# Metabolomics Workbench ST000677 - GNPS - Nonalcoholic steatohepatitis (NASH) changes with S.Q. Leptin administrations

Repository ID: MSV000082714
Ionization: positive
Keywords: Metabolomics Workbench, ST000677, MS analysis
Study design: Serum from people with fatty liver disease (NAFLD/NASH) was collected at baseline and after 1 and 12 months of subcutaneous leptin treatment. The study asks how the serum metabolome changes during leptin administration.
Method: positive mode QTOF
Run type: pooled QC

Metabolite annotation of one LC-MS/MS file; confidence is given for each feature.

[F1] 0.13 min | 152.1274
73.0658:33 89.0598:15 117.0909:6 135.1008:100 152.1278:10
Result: Ion formula C6H18NO3+; adduct and structure open.
Fragment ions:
- 73.0658 C4H9O+ loss of C2H9NO2
- 89.0598 C4H9O2+ loss of C2H9NO
- 117.0909 C6H13O2+ loss of H2O + NH3
- 135.1008 C6H15O3+ loss of NH3
- 152.1278 C6H18NO3+ (precursor)
Structure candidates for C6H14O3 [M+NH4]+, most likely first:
- 2-(2-Ethoxyethoxy)ethanol, CCOCCOCCO: 0.12
- not listed: 0.88

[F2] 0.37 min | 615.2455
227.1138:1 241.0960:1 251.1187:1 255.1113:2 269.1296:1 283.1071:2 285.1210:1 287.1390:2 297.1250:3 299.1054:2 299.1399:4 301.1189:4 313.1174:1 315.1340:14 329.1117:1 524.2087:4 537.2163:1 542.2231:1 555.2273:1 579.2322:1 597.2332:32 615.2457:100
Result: Likely formula C33H34N4O8 ([M+H]+, ion C33H35N4O8+). Class: Tetrapyrroles and derivatives.
Fragment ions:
- 255.1113 C15H15N2O2+
- 283.1071 C16H15N2O3+
- 287.1390 C16H19N2O3+
- 299.1054 C21H15O2+
- 299.1399 C17H19N2O3+
- 301.1189 C16H17N2O4+
- 315.1340 C17H19N2O4+
- 524.2087 C32H30NO6+ loss of CH5N3O2
- 597.2332 C33H33N4O7+ loss of H2O
- 615.2457 C33H35N4O8+ (precursor)

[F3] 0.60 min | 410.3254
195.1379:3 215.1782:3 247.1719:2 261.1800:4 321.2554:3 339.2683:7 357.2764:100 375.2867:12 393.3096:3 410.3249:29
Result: ChenoDeoxyCholic acid, CC(CCC(=O)O)C1CCC2C3C(O)CC4CC(O)CCC4(C)C3CCC12C or a close isomer (C24H40O4, [M+NH4]+).
Fragment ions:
- 339.2683 C24H35O+ loss of H9NO3
- 357.2764 C24H37O2+ loss of 2 H2O + NH3
- 375.2867 C24H39O3+ loss of H2O + NH3
- 410.3249 C24H44NO4+ (precursor)
Structure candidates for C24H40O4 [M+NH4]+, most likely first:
- Deoxycholic acid, CC(CCC(=O)O)C1CCC2C3CCC4CC(O)CCC4(C)C3CC(O)C12C: 0.30
- ChenoDeoxyCholic acid, CC(CCC(=O)O)C1CCC2C3C(O)CC4CC(O)CCC4(C)C3CCC12C: 0.11
- Hyodeoxycholic acid, CC(CCC(=O)O)C1CCC2C3CC(O)C4CC(O)CCC4(C)C3CCC12C: 0.09
- 11beta,12beta-Dihydroxy-5beta-cholan-24-oic Acid, CC(CCC(=O)O)C1CCC2C3CCC4CCCCC4(C)C3C(O)C(O)C12C: 0.05
- CC(CCC(=O)O)C1CCC2C3CCC4CC(O)CCC4(C)C3C(O)CC12C: 0.05
- not listed: 0.40

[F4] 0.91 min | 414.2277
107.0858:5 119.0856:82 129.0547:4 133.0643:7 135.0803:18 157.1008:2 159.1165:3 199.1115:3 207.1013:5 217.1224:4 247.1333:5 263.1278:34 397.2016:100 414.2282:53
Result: Ion formula C24H32NO5+; adduct and structure open.
Fragment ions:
- 107.0858 C8H11+
- 119.0856 C9H11+
- 133.0643 C9H9O+
- 135.0803 C9H11O+
- 207.1013 C12H15O3+
- 247.1333 C15H19O3+ loss of C9H13NO2
- 263.1278 C15H19O4+ loss of C9H13NO
- 397.2016 C24H29O5+ loss of NH3
- 414.2282 C24H32NO5+ (precursor)

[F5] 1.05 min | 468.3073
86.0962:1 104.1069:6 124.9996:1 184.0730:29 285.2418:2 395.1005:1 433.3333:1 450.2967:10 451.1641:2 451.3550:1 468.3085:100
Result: Level 3: LPC 14:0 | C22H46NO7P | [M+H]+.
Fragment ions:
- 104.1069 C5H14NO+
- 124.9996 C2H6O4P+
- 184.0730 C5H15NO4P+
- 285.2418 C17H33O3+ loss of C5H14NO4P
- 450.2967 C22H45NO6P+ loss of H2O
- 468.3085 C22H47NO7P+ (precursor)

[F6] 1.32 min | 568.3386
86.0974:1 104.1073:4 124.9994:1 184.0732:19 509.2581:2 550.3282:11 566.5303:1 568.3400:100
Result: [M+H]+ of LPC 22:6, C30H50NO7P (rule-based lipid annotation).
Fragment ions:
- 104.1073 C5H14NO+
- 124.9994 C2H6O4P+
- 184.0732 C5H15NO4P+
- 550.3282 C30H49NO6P+ loss of H2O
- 568.3400 C30H51NO7P+ (precursor)

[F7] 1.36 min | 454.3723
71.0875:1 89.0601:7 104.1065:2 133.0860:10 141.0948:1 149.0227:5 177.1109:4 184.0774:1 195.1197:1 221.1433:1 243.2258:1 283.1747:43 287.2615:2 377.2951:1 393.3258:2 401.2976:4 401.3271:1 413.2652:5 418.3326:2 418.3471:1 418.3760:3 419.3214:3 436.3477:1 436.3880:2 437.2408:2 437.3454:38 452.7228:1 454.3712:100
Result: Likely formula C23H48O7 ([M+NH4]+, ion C23H52NO7+). Class: Organooxygen compounds.
Fragment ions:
- 89.0601 C4H9O2+
- 133.0860 C6H13O3+
- 177.1109 C8H17O4+
- 283.1747 C12H27O7+ loss of C11H25N
- 437.3454 C23H49O7+ loss of NH3
- 454.3712 C23H52NO7+ (precursor)
Structure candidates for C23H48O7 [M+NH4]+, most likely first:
- CCCCCCCCCCCOCCOCCOCCOCCOCCOCCO: 0.39
- CCCCCCCCCC(C)OCCOCCOCCOCCOCCOCCO (in silico): 0.03
- not listed: 0.58

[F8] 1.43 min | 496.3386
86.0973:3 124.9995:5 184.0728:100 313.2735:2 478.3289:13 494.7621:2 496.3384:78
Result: Ion formula C24H51NO7P+; adduct and structure open. Class: Glycerophospholipids.
Fragment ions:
- 124.9995 C2H6O4P+
- 184.0728 C5H15NO4P+
- 478.3289 C24H49NO6P+ loss of H2O
- 496.3384 C24H51NO7P+ (precursor)

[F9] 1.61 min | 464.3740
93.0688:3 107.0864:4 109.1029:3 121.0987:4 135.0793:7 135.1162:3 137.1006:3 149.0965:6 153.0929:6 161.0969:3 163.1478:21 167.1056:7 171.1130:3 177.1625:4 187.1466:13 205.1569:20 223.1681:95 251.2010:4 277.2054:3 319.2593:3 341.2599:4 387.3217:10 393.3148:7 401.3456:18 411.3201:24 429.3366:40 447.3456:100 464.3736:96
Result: Tentative composition C28H50NO4+.
Fragment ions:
- 135.0793 C9H11O+
- 149.0965 C10H13O+
- 163.1478 C12H19+
- 167.1056 C10H15O2+
- 223.1681 C14H23O2+
- 393.3148 C28H41O+ loss of H9NO3
- 429.3366 C28H45O3+ loss of H2O + NH3
- 447.3456 C28H47O4+ loss of NH3
- 464.3736 C28H50NO4+ (precursor)

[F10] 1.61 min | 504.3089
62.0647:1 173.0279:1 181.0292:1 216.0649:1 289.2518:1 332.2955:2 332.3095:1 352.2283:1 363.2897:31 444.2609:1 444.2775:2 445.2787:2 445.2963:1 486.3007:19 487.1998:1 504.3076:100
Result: [M+H]+ of LPE 20:3, C25H46NO7P (rule-based lipid annotation). Double-bond position and branching are not determined.
Fragment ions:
- 332.2955 C22H38NO+ loss of C3H9O6P
- 363.2897 C23H39O3+ loss of C2H8NO4P
- 486.3007 C25H45NO6P+ loss of H2O
- 504.3076 C25H47NO7P+ (precursor)

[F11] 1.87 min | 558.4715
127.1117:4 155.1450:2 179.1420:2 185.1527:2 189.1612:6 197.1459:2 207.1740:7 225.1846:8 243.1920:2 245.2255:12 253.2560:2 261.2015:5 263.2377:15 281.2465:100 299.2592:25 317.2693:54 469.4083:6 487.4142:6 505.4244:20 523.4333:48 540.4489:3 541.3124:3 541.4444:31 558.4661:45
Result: Tentative composition C32H64NO6+.
Fragment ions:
- 207.1740 C14H23O+
- 225.1846 C14H25O2+
- 245.2255 C18H29+
- 263.2377 C18H31O+
- 281.2465 C18H33O2+
- 299.2592 C18H35O3+
- 317.2693 C18H37O4+
- 487.4142 C32H55O3+ loss of H9NO3
- 505.4244 C32H57O4+ loss of 2 H2O + NH3
- 523.4333 C32H59O5+ loss of H2O + NH3
- 541.4444 C32H61O6+ loss of NH3
- 558.4661 C32H64NO6+ (precursor)

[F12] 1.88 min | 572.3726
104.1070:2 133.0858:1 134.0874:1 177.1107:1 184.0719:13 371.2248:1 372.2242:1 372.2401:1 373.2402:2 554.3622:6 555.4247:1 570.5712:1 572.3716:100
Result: Fragments are those of a lysophosphatidylcholine. Mass fits LPC 22:4, C30H54NO7P, as [M+H]+.
Fragment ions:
- 104.1070 C5H14NO+
- 184.0719 C5H15NO4P+
- 554.3622 C30H53NO6P+ loss of H2O
- 572.3716 C30H55NO7P+ (precursor)

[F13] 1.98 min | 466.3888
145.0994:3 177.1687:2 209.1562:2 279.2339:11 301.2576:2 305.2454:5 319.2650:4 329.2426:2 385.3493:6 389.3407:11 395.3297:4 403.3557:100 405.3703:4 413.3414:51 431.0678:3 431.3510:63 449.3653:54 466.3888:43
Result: Ion formula C28H52NO4+; adduct and structure open.
Fragment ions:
- 305.2454 C20H33O2+ loss of C8H19NO2
- 319.2650 C21H35O2+ loss of C7H17NO2
- 389.3407 C26H45O2+ loss of C2H7NO2
- 403.3557 C27H47O2+ loss of CH5NO2
- 413.3414 C28H45O2+ loss of 2 H2O + NH3
- 431.3510 C28H47O3+ loss of H2O + NH3
- 449.3653 C28H49O4+ loss of NH3
- 466.3888 C28H52NO4+ (precursor)

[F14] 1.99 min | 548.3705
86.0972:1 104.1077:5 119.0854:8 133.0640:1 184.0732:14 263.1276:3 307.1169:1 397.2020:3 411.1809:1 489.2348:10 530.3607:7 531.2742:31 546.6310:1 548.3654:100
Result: Fragments are those of a lysophosphatidylcholine. Mass fits LPC 20:2, C28H54NO7P, as [M+H]+.
Fragment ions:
- 104.1077 C5H14NO+
- 119.0854 C9H11+
- 133.0640 C9H9O+
- 184.0732 C5H15NO4P+
- 263.1276 C15H19O4+
- 530.3607 C28H53NO6P+ loss of H2O
- 548.3654 C28H55NO7P+ (precursor)

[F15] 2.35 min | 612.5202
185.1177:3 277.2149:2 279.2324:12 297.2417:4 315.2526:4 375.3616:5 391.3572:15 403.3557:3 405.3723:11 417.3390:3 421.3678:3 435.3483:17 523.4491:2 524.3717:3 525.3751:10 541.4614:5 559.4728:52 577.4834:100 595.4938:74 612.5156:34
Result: Likely formula C36H66O6 ([M+NH4]+, ion C36H70NO6+).
Fragment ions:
- 279.2324 C18H31O2+
- 375.3616 C26H47O+
- 391.3572 C26H47O2+
- 405.3723 C27H49O2+
- 541.4614 C36H61O3+ loss of H9NO3
- 559.4728 C36H63O4+ loss of 2 H2O + NH3
- 577.4834 C36H65O5+ loss of H2O + NH3
- 595.4938 C36H67O6+ loss of NH3
- 612.5156 C36H70NO6+ (precursor)

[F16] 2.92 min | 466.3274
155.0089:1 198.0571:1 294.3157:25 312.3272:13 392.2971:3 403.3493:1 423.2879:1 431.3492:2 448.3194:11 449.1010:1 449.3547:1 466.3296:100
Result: Likely formula C23H48NO6P ([M+H]+, ion C23H49NO6P+). Class: Glycerophospholipids.
Fragment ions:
- 294.3157 C20H40N+ loss of C3H9O6P
- 312.3272 C20H42NO+ loss of C3H7O5P
- 423.2879 C21H44O6P+ loss of C2H5N
- 448.3194 C23H47NO5P+ loss of H2O
- 466.3296 C23H49NO6P+ (precursor)

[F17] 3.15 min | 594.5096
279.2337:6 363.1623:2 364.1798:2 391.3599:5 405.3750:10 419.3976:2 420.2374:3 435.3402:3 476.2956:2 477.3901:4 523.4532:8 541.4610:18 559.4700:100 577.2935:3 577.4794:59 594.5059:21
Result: Likely formula C36H64O5 ([M+NH4]+, ion C36H68NO5+).
Fragment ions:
- 405.3750 C27H49O2+ loss of C9H19NO3
- 523.4532 C36H59O2+ loss of H9NO3
- 541.4610 C36H61O3+ loss of 2 H2O + NH3
- 559.4700 C36H63O4+ loss of H2O + NH3
- 577.4794 C36H65O5+ loss of NH3
- 594.5059 C36H68NO5+ (precursor)

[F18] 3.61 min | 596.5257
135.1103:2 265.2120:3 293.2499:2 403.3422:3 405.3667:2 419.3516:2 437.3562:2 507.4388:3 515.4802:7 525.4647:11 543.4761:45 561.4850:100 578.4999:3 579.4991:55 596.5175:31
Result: Tentative composition C36H70NO5+.
Fragment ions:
- 515.4802 C35H63O2+ loss of CH7NO3
- 525.4647 C36H61O2+ loss of H9NO3
- 543.4761 C36H63O3+ loss of 2 H2O + NH3
- 561.4850 C36H65O4+ loss of H2O + NH3
- 579.4991 C36H67O5+ loss of NH3
- 596.5175 C36H70NO5+ (precursor)

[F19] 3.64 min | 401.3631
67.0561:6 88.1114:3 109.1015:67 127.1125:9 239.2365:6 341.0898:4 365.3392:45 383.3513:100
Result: Likely formula C24H48O4 ([M+H]+, ion C24H49O4+). Class: Fatty Acyls.
Fragment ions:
- 109.1015 C8H13+
- 127.1125 C8H15O+
- 239.2365 C16H31O+ loss of C8H18O3
- 365.3392 C24H45O2+ loss of 2 H2O
- 383.3513 C24H47O3+ loss of H2O

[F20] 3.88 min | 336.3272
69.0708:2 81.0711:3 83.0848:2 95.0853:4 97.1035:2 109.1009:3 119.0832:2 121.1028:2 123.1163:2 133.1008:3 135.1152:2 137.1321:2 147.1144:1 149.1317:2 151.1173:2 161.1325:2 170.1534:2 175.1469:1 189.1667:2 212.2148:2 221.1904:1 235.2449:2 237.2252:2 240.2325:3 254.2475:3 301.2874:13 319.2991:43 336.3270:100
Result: Ion formula C22H42NO+; adduct and structure open.
Fragment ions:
- 69.0708 C5H9+
- 83.0848 C6H11+
- 95.0853 C7H11+
- 109.1009 C8H13+
- 123.1163 C9H15+
- 133.1008 C10H13+
- 137.1321 C10H17+ loss of C12H25NO
- 149.1317 C11H17+ loss of C11H25NO
- 170.1534 C10H20NO+ loss of C12H22
- 240.2325 C15H30NO+ loss of C7H12
- 254.2475 C16H32NO+ loss of C6H10
- 301.2874 C22H37+ loss of H2O + NH3
- 319.2991 C22H39O+ loss of NH3
- 336.3270 C22H42NO+ (precursor)

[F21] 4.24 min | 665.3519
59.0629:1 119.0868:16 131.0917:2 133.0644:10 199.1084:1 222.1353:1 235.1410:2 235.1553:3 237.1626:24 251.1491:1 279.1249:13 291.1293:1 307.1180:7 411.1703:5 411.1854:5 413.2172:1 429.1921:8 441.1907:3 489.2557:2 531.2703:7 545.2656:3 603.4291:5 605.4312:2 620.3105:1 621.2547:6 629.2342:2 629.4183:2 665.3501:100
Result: Level 4: C38H43F2N8O+.
Fragment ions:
- 119.0868 C6H12FO+
- 131.0917 C4H11N4O+
- 133.0644 C9H9O+
- 222.1353 C10H16N5O+
- 235.1553 C12H19N4O+
- 279.1249 C16H15N4O+
- 411.1703 C24H20FN6+
- 429.1921 C23H22FN8+
- 441.1907 C27H23F2N4+
- 531.2703 C30H33F2N6O+ loss of C8H10N2
- 665.3501 C38H43F2N8O+ (precursor)

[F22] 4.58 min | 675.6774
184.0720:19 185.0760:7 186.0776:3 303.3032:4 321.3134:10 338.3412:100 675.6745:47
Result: Ion formula C44H87N2O2+; adduct and structure open.
Fragment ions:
- 303.3032 C22H39+
- 321.3134 C22H41O+
- 338.3412 C22H44NO+
- 675.6745 C44H87N2O2+ (precursor)
